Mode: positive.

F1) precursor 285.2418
57.071;10 (C4H9+) / 67.055;10 (C5H7+) / 69.071;18 (C5H9+) / 71.050;10 (C4H7O+) / 71.086;6 (C5H11+) / 81.070;18 (C6H9+) / 83.086;16 (C6H11+) / 95.086;23 (C7H11+ (C10H22O3 lost)) / 97.102;15 (C7H13+ (C10H20O3 lost)) / 109.101;14 (C8H13+ (C9H20O3 lost)) / 111.117;8 (C8H15+ (C9H18O3 lost)) / 121.101;7 (C9H13+ (C8H20O3 lost)) / 133.101;10 (C10H13+ (C7H20O3 lost)) / 135.117;7 (C10H15+ (C7H18O3 lost)) / 147.117;8 (C11H15+ (C6H18O3 lost)) / 151.148;7 (C11H19+ (C6H14O3 lost)) / 161.132;6 / 165.127;6 / 217.195;37 (C16H25+ (CH8O3 lost)) / 225.221;100 (C15H29O+ (C2H4O2 lost)) / 235.205;26 (C16H27O+ (CH6O2 lost)) / 253.216;39 (C16H29O2+ (CH4O lost))
-> C17H33O3+; most likely C17H32O3 as [M+H]+. No structure assigned. Elutes at 10.8 min.

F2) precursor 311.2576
67.055;59 (C5H7+) / 68.029;33 / 69.070;40 (C5H9+) / 81.070;88 (C6H9+) / 83.086;30 (C6H11+) / 93.070;56 (C7H9+) / 95.086;85 (C7H11+) / 107.086;65 (C8H11+) / 109.101;44 (C8H13+) / 121.101;100 (C9H13+ (C10H22O3 lost)) / 131.085;33 (C10H11+ (C9H24O3 lost)) / 135.117;54 (C10H15+ (C9H20O3 lost)) / 149.096;69 (C10H13O+ (C9H22O2 lost)) / 163.112;41 (C11H15O+ (C8H20O2 lost)) / 177.163;33 (C13H21+ (C6H14O3 lost)) / 219.210;56 (C16H27+ (C3H8O3 lost)) / 243.210;63 (C18H27+ (CH8O3 lost)) / 261.221;98 (C18H29O+ (CH6O2 lost)) / 270.279;86 / 279.232;38 (C18H31O2+ (CH4O lost)) / 293.247;41 / 311.258;58 (C19H35O3+ precursor)
-> The ion is C19H35O3+. Elutes at 11.1 min.

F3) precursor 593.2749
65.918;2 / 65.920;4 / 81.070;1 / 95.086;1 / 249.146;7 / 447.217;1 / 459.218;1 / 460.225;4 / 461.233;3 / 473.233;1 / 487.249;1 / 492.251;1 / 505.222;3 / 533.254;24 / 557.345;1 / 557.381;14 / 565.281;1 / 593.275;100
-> Unknown. Elutes at 11.0 min.

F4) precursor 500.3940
57.071;6 (C4H9+) / 67.055;5 (C5H7+) / 71.086;6 (C5H11+) / 81.070;5 (C6H9+) / 83.086;8 (C6H11+) / 95.086;6 (C7H11+) / 97.102;13 (C7H13+) / 107.086;15 (C8H11+) / 109.101;7 (C8H13+) / 124.112;7 (C8H14N+) / 125.096;17 (C8H13O+) / 135.080;12 (C9H11O+) / 142.122;11 (C8H16NO+) / 152.107;5 (C9H14NO+) / 153.091;13 (C9H13O2+) / 170.117;100 (C9H16NO2+) / 189.112;6 (C9H17O4+) / 227.128;5 (C12H19O4+) / 244.154;11 (C12H22NO4+) / 279.231;5 (C18H31O2+) / 313.273;22 (C19H37O3+ (C9H17NO3 lost)) / 482.384;39 (C28H52NO5+ (H2O lost))
-> C28H54NO6+; most likely C28H53NO6 as [M+H]+. No structure assigned. Elutes at 11.1 min.

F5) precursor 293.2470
55.055;8 (C4H7+) / 67.055;63 (C5H7+) / 69.071;14 (C5H9+) / 81.070;100 (C6H9+) / 83.086;11 (C6H11+) / 93.070;13 (C7H9+) / 95.086;99 (C7H11+ (C12H22O2 lost)) / 97.102;9 (C7H13+ (C12H20O2 lost)) / 107.086;14 (C8H11+ (C11H22O2 lost)) / 109.101;70 (C8H13+ (C11H20O2 lost)) / 121.101;16 (C9H13+ (C10H20O2 lost)) / 123.117;44 (C9H15+ (C10H18O2 lost)) / 131.085;8 (C10H11+ (C9H22O2 lost)) / 133.101;8 (C10H13+ (C9H20O2 lost)) / 135.117;11 (C10H15+ (C9H18O2 lost)) / 137.132;17 (C10H17+ (C9H16O2 lost)) / 149.096;8 (C10H13O+ (C9H20O lost)) / 149.132;12 (C11H17+ (C8H16O2 lost)) / 173.132;10 / 243.211;13 (C18H27+ (CH6O2 lost)) / 261.221;19 (C18H29O+ (CH4O lost)) / 293.247;50 (C19H33O2+ precursor)
-> The ion is C19H33O2+. Elutes at 11.1 min.

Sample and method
Source given for the study: environmental samples
MS platform: QExactive+
Preparation in this study: Dried extracts redissolved in 50% aqueous methanol; C18 UHPLC, water/acetonitrile with 0.1% formic acid, 0.4 mL/min gradient; Q Exactive+ positive mode data-dependent MS/MS.
Sample: treatment: algal extract only; material: seawater DOM extract (SPE PPL) mixed with algal extract
Data set: DOM LCMS Interlab Ring Trial - Lab 9
